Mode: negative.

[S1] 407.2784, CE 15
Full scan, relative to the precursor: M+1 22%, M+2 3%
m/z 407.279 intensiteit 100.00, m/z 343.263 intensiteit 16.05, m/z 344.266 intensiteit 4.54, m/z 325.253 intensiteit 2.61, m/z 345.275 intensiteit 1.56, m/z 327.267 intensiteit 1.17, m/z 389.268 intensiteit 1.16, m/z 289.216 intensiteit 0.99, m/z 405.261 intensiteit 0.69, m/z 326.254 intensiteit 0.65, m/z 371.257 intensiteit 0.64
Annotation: [M-H]- of C24H40O5. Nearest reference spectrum cholic acid, CC(CCC(=O)O)C1CCC2C3C(O)CC4CC(O)CCC4(C)C3CC(O)C12C; the fit is partial, so an isomer is as likely. Compound class: Steroids and steroid derivatives. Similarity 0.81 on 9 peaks. tR 422 s.
Peak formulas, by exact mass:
- 289.216 C19H29O2-
- 325.253 C23H33O- (CH6O4 lost)
- 327.267 C23H35O- (CH4O4 lost)
- 343.263 C23H35O2- (CH2O2 + H2O lost)
- 371.257 C24H35O3- (2 H2O lost)
- 389.268 C24H37O4- (H2O lost)
- 407.279 C24H39O5- (precursor)

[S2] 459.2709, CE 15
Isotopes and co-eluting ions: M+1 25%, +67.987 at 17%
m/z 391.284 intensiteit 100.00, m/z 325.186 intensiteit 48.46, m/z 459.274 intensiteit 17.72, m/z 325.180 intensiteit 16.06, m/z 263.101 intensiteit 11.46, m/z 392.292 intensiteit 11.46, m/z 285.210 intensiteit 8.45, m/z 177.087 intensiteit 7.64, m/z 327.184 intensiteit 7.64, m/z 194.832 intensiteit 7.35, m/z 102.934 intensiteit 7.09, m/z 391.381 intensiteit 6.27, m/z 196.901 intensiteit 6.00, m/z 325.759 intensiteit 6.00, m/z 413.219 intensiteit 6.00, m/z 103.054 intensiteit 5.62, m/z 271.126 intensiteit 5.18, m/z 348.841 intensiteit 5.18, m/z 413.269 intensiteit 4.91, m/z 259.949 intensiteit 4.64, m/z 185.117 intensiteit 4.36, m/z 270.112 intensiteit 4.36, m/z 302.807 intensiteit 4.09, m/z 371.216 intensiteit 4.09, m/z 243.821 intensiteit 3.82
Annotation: Composition C25H40NaO6-; not identified further. This ion alone may not settle the call. tR 488 s.
Peak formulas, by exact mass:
- 325.180 C19H26NaO3-
- 327.184 C17H27O6-
- 413.269 C24H38NaO4- (CH2O2 lost)
- 459.274 C25H40NaO6- (precursor)

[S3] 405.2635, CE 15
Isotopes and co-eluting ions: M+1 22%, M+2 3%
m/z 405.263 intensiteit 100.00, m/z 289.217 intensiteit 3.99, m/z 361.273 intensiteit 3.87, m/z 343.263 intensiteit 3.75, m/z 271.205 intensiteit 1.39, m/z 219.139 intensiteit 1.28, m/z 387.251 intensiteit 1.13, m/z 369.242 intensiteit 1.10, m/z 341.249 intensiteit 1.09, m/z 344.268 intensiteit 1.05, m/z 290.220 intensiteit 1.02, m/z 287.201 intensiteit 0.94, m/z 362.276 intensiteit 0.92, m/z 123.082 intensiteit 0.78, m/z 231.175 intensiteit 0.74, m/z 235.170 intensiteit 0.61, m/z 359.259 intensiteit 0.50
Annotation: Composition C24H37O5-; not identified further. Likely class: Steroids and steroid derivatives. tR 430 s.
Peak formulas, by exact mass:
- 123.082 C8H11O-
- 219.139 C14H19O2-
- 231.175 C16H23O-
- 235.170 C15H23O2-
- 271.205 C19H27O-
- 287.201 C19H27O2-
- 289.217 C19H29O2-
- 341.249 C23H33O2- (CH2O2 + H2O lost)
- 343.263 C23H35O2- (CH2O3 lost)
- 359.259 C23H35O3- (CH2O2 lost)
- 361.273 C23H37O3- (CO2 lost)
- 369.242 C24H33O3- (2 H2O lost)
- 387.251 C24H35O4- (H2O lost)
- 405.263 C24H37O5- (precursor)

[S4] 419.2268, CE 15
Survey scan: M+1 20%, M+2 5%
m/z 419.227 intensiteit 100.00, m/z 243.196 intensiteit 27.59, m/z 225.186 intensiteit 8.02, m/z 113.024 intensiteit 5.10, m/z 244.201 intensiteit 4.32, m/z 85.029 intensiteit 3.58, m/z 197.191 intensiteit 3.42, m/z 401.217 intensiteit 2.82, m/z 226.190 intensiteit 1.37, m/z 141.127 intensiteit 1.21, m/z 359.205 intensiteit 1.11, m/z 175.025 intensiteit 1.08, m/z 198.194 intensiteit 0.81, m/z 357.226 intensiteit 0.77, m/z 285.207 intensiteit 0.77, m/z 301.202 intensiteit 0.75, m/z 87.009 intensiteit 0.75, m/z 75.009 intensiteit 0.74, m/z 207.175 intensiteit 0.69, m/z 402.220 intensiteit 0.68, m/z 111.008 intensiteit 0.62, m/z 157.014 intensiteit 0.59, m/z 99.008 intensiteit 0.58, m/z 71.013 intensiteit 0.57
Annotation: Likely formula C20H36O9 ([M-H]-, ion C20H35O9-). Likely class: Fatty Acyls. tR 437 s.
Peak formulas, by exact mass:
- 85.029 C4H5O2-
- 113.024 C5H5O3-
- 141.127 C9H17O-
- 197.191 C13H25O-
- 225.186 C14H25O2-
- 243.196 C14H27O3-
- 359.205 C18H31O7- (C2H4O2 lost)
- 401.217 C20H33O8- (H2O lost)
- 419.227 C20H35O9- (precursor)

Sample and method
MS platform: Waters SYNAPT G2-S
